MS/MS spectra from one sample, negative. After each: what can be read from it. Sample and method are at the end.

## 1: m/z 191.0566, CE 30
LARGE: 191.056 [precursor] 173.046 [C7H9O5-] 129.056 [C6H9O3-] 129.020 [C5H5O4-] 101.025 [C4H5O3-] 85.030 [C4H5O2-]
SMALL: 147.031 [C5H7O5-] 145.051 [C6H9O4-] 103.040 [C4H7O3-] 89.025 [C3H5O3-]
Result: Ion formula C7H11O6-; adduct and structure open. Elutes at 1.2 min.

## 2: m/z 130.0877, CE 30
LARGE: 130.088 [precursor]
SMALL: 102.989 88.041 [C3H6NO2-] 85.066 [C5H9O-] 85.030 [C4H5O2-] 73.030 [C3H5O2-] 68.998 [C3HO2-] 61.989 59.014 [C2H3O2-] 57.035 [C3H5O-]
Result: Ion formula C6H12NO2-; adduct and structure open. Elutes at 1.2 min.

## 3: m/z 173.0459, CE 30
LARGE: 173.046 [precursor] 154.948 145.051 [C6H9O4-] 129.056 [C6H9O3-] 129.020 [C5H5O4-] 111.046 [C6H7O2-] 101.025 [C4H5O3-] 85.066 [C5H9O-] 85.030 [C4H5O2-] 59.014 [C2H3O2-]
Result: Ion C7H9O5-, likely [M-H]- of C7H10O5; structure open. Elutes at 1.3 min.
Ranked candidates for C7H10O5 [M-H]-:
- 2-Oxoheptanedioic acid, O=C(O)CCCCC(=O)C(=O)O: 0.30
- C=C(C(=O)O)C(O)CCC(=O)O (in silico): 0.05
- 2-(2-oxoethyl)pentanedioic acid, O=CCC(CCC(=O)O)C(=O)O: 0.04
- O=C(O)CCC1OC(=O)CC1O (in silico): 0.03
- not listed: 0.58

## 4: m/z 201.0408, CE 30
LARGE: 201.042 [precursor] 138.957 111.009 [C5H3O3-] 87.119 59.014 [C2H3O2-]
Result: Ion formula C8H9O6-; adduct and structure open. Elutes at 1.3 min.
Ranked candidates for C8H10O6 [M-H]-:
- 2-(acetyloxymethyl)cyclopropane-1,1-dicarboxylic acid, CC(=O)OCC1CC1(C(=O)O)C(=O)O: 0.08
- [5-(2-hydroxyethyl)-2-oxo-1,3-dioxol-4-yl]methyl acetate, CC(=O)OCc1oc(=O)oc1CCO: 0.06
- not listed: 0.86

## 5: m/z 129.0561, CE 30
LARGE: 129.056 [precursor]
SMALL: 111.046 [C6H7O2-] 101.061 [C5H9O2-] 101.025 [C4H5O3-] 88.041 85.066 [C5H9O-] 85.030 [C4H5O2-] 59.014 [C2H3O2-] 57.035 [C3H5O-] 44.998 [CHO2-]
Result: Ion formula C6H9O3-; adduct and structure open. Elutes at 1.3 min.

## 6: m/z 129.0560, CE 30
LARGE: 129.056 [precursor] 85.066 [C5H9O-] 85.030 [C4H5O2-] 59.014 [C2H3O2-]
SMALL: 111.046 [C6H7O2-] 101.025 [C4H5O3-] 71.014 [C3H3O2-] 61.989 57.035 [C3H5O-] 44.998 [CHO2-]
Result: Ion formula C6H9O3-; adduct and structure open. Elutes at 1.2 min.

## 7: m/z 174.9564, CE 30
LARGE: 146.962 [H3O7S-] 44.998 [CHO2-]
SMALL: 155.947 130.060 112.050 86.033 57.014 48.046
Result: Ion formula CH3O8S-; adduct and structure open. Possibly formed in the source. Elutes at 1.2 min.

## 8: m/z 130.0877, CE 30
LARGE: 130.088 [precursor]
SMALL: 102.989 88.041 [C3H6NO2-] 85.066 [C5H9O-] 85.030 [C4H5O2-] 68.998 [C3HO2-] 61.988 59.014 [C2H3O2-] 57.035 [C3H5O-] 47.919
Result: Ion formula C6H12NO2-; adduct and structure open. Elutes at 1.3 min.

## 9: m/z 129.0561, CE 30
LARGE: 129.056 [precursor] 85.066 [C5H9O-] 85.030 [C4H5O2-] 59.014 [C2H3O2-] 57.035 [C3H5O-] 44.998 [CHO2-]
SMALL: 111.046 [C6H7O2-] 101.025 [C4H5O3-] 71.014 [C3H3O2-] 61.989
Result: Ion formula C6H9O3-; adduct and structure open. Elutes at 1.2 min.

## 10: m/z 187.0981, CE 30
LARGE: 187.099 [precursor] 125.098 [C8H13O-] 125.062 [C7H9O2-] 45.051
Result: Ion C9H15O4-, likely [M-H]- of C9H16O4; structure open. Elutes at 1.3 min.
Ranked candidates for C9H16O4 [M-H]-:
- Azelaic acid, O=C(O)CCCCCCCC(=O)O: 0.41
- not listed: 0.59

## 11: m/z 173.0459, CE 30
LARGE: 173.046 [precursor] 154.948 145.051 [C6H9O4-] 129.056 [C6H9O3-] 129.020 [C5H5O4-] 111.046 [C6H7O2-] 101.025 [C4H5O3-] 85.066 [C5H9O-] 85.030 [C4H5O2-] 59.014 [C2H3O2-]
Result: Ion C7H9O5-, likely [M-H]- of C7H10O5; structure open. Elutes at 1.2 min.
Ranked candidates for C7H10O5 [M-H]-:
- 2-Oxoheptanedioic acid, O=C(O)CCCCC(=O)C(=O)O: 0.30
- C=C(C(=O)O)C(O)CCC(=O)O (in silico): 0.05
- 2-(2-oxoethyl)pentanedioic acid, O=CCC(CCC(=O)O)C(=O)O: 0.04
- O=C(O)CCC1OC(=O)CC1O (in silico): 0.03
- not listed: 0.58

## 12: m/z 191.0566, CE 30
LARGE: 191.056 [precursor] 173.046 [C7H9O5-] 129.056 [C6H9O3-] 129.020 [C5H5O4-] 101.024 [C4H5O3-]
SMALL: 147.030 [C5H7O5-] 145.051 [C6H9O4-] 103.040 [C4H7O3-] 89.025 [C3H5O3-] 85.030 [C4H5O2-]
Result: Ion formula C7H11O6-; adduct and structure open. Elutes at 1.3 min.

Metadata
Mass spectrometer: Thermo Orbitrap Exploris 120
Strain: isolate CR2
Treatment: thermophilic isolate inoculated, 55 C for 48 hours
Group: thermophile
Method: negative ion mode
Material: sterilized milk culture
Sample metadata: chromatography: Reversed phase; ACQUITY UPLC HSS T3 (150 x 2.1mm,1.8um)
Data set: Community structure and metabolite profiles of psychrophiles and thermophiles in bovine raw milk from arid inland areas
